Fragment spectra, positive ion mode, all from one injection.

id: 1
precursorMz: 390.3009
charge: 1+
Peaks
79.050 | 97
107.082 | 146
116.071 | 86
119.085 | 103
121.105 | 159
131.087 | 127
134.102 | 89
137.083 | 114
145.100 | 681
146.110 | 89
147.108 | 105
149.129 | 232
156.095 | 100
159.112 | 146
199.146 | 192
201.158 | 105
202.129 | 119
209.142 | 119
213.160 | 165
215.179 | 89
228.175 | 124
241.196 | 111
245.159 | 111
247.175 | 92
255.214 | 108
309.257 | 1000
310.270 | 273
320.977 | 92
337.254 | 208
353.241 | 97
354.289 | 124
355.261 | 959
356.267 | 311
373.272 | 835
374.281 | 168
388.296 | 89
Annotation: Fragments: 355.261 C24H35O2+, 309.257 C23H33+. The ion is C24H40NO3+. Retention time: 3.5 min.

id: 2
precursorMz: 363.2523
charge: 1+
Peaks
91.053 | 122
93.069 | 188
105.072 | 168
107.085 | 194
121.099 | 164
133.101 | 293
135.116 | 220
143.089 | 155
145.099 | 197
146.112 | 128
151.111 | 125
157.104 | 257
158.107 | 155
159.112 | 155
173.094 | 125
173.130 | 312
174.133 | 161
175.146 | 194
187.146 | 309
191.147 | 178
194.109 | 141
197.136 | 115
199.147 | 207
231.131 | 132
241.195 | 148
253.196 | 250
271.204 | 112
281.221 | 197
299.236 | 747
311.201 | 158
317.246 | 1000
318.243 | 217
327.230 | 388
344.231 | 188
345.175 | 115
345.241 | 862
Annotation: Fragments: 345.241 C22H33O3+, 327.230 C22H31O2+, 317.246 C21H33O2+, 299.236 C21H31O+, 135.116 C10H15+, 133.101 C10H13+. The ion is C22H35O4+. Retention time: 3.3 min.

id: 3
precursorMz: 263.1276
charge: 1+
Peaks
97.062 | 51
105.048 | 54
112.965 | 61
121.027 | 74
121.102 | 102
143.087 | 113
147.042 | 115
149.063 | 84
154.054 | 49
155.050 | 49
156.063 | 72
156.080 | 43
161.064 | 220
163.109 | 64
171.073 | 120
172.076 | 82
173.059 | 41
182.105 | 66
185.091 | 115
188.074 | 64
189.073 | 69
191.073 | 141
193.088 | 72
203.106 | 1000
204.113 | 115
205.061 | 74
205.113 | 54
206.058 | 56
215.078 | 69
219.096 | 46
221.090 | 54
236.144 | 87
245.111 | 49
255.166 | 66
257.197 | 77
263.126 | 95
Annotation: Peaks explained: 203.106 C13H15O2+, 173.059 C11H9O2+, 121.027 C7H5O2+. The ion is C15H19O4+. Retention time: 2.8 min.

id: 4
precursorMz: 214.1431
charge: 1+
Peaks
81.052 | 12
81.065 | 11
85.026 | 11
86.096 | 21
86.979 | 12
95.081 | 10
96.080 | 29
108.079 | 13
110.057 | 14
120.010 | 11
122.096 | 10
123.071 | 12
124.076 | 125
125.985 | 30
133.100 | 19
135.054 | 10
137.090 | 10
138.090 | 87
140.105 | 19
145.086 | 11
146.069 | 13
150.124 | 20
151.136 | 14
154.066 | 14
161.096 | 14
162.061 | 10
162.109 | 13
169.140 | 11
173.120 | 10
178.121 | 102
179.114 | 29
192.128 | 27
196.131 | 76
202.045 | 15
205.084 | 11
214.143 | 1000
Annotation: Fragments: 196.131 C11H18NO2+, 178.121 C11H16NO+, 138.090 C8H12NO+, 124.076 C7H10NO+, 96.080 C6H10N+, 86.096 C5H12N+. The ion is C11H20NO3+. Retention time: 2.4 min.

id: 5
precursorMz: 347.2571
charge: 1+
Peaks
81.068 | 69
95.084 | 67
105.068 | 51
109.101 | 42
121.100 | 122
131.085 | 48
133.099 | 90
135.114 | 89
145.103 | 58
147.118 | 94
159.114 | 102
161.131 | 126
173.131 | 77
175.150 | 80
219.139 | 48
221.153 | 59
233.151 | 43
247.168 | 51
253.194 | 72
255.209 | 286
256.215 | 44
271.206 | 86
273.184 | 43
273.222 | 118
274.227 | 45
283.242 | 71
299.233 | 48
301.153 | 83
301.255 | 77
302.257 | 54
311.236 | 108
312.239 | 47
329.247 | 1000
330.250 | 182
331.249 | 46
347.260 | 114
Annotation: Fragment formulas: 329.247 C22H33O2+, 311.236 C22H31O+, 255.209 C19H27+, 173.131 C13H17+, 161.131 C12H17+, 121.100 C9H13+. The ion is C22H35O3+. Class: Steroids and steroid derivatives. Retention time: 3.4 min.
Possible structures for C22H34O3 [M+H]+ (probability): Androstanolone propionate, CCC(=O)OC1CCC2C3CCC4CC(=O)CCC4(C)C3CCC12C, p=0.11; CC1C(=O)OC2CC3C4CCC5CC(O)CCC5(C)C4CCC3(C)C21, p=0.10; none of these, p=0.79

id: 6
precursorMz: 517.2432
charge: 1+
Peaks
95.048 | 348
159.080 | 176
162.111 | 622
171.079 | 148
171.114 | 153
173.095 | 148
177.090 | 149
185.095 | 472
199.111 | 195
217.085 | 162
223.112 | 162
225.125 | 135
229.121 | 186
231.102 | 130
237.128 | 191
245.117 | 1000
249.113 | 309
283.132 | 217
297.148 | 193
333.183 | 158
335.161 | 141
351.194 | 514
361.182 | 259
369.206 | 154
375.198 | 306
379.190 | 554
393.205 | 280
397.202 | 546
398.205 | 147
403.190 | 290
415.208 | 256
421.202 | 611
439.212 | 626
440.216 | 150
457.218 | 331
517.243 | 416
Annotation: Fragments: 351.194 C23H27O3+, 245.117 C15H17O3+, 185.095 C13H13O+, 95.048 C6H7O+. Ion C28H37O9+, likely [M+H]+ of C28H36O9; structure open. Retention time: 3.3 min.

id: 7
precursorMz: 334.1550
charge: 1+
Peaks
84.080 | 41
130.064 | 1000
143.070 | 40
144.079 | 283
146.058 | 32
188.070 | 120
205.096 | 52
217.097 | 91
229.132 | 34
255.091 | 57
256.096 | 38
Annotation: Marker ions: 130.064 indolylmethyl (quinolinium). Level 3: C20H19N3O2 | [M+H]+ | O=C(O)C(Cc1c[nH]c2ccccc12)NCc1c[nH]c2ccccc12 or isomer. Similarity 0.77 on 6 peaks. Retention time: 2.7 min.

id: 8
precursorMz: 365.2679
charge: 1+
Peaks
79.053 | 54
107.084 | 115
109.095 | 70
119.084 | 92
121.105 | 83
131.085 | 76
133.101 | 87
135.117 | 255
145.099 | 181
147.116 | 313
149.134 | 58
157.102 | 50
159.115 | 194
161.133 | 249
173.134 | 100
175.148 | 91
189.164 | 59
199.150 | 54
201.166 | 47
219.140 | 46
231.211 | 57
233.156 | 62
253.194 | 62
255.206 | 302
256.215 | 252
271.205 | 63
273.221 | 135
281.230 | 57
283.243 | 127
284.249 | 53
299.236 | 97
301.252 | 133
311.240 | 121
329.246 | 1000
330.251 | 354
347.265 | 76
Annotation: Assigned ions: 329.246 C22H33O2+, 147.116 C11H15+. The ion is C22H37O4+. Retention time: 3.4 min.
Possible structures for C22H36O4 [M+H]+ (probability): Dinordeoxycholic acid, CC(C(=O)O)C1CCC2C3CCC4CC(O)CCC4(C)C3CC(O)C12C, p=0.14; CC(=O)C1(O)C(C)CC2C3CCC4CC(O)CCC4(C)C3C(O)CC21C, p=0.07; CC1CC2C(C(O)CC3CC(O)CCC32C)C2CCC(C(C)C(=O)O)C12, p=0.04; none of these, p=0.75

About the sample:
Sample origin: Homo sapiens
Acquired on: maXis
Study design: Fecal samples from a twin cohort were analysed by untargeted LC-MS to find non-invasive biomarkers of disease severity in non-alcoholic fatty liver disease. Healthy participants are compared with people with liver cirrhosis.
Material: feces
Extract: methanol-water (1:1)
Clinical group: healthy
Method: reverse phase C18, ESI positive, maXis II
Project: twin study
Keywords: fecal, NAFLD, twins
